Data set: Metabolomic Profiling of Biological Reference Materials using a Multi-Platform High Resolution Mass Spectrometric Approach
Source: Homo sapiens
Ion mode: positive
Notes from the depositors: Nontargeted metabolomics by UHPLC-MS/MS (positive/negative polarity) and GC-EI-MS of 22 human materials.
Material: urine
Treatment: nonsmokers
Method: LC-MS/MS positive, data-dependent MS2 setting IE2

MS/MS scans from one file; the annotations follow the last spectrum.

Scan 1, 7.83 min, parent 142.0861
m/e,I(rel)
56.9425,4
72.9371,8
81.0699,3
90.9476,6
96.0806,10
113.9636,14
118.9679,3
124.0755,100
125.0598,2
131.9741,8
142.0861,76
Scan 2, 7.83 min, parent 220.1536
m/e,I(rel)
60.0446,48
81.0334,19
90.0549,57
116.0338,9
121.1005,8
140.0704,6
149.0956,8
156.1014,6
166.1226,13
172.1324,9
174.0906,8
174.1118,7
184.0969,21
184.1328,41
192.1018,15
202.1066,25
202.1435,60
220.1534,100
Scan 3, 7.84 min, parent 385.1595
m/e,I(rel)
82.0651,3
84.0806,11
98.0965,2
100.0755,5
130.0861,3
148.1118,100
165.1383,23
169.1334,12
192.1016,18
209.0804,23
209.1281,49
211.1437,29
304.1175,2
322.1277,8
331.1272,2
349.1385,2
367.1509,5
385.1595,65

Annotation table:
1 (142.0861): The ion is C7H12NO2+.
Peak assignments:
- 96.0806 C6H10N+ loss of CH2O2
- 124.0755 C7H10NO+ loss of H2O
- 142.0861 precursor
2 (220.1536): The ion is C10H22NO4+.
Peak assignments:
- 60.0446 C2H6NO+
- 81.0334 C5H5O+
- 90.0549 C3H8NO2+
- 116.0338 C4H6NO3+
- 121.1005 C9H13+ loss of CH9NO4
- 140.0704 C7H10NO2+ loss of C3H12O2
- 149.0956 C10H13O+ loss of H9NO3
- 156.1014 C8H14NO2+ loss of C2H8O2
- 166.1226 C10H16NO+ loss of 3 H2O
- 172.1324 C9H18NO2+ loss of CH4O2
- 174.1118 C8H16NO3+ loss of C2H6O
- 184.1328 C10H18NO2+ loss of 2 H2O
- 202.1435 C10H20NO3+ loss of H2O
- 220.1534 precursor
3 (385.1595): Best ion formula, uncertain: C17H25N2O8+. This ion alone may not settle the call. (p = 0.64).
Peak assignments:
- 84.0806 C5H10N+
- 100.0755 C5H10NO+
- 148.1118 C10H14N+
- 165.1383 C10H17N2+
- 169.1334 C9H17N2O+
- 192.1016 C11H14NO2+
- 209.0804 C11H13O4+
- 209.1281 C11H17N2O2+
- 211.1437 C11H19N2O2+
- 322.1277 C16H20NO6+ loss of CH5NO2
- 385.1595 precursor
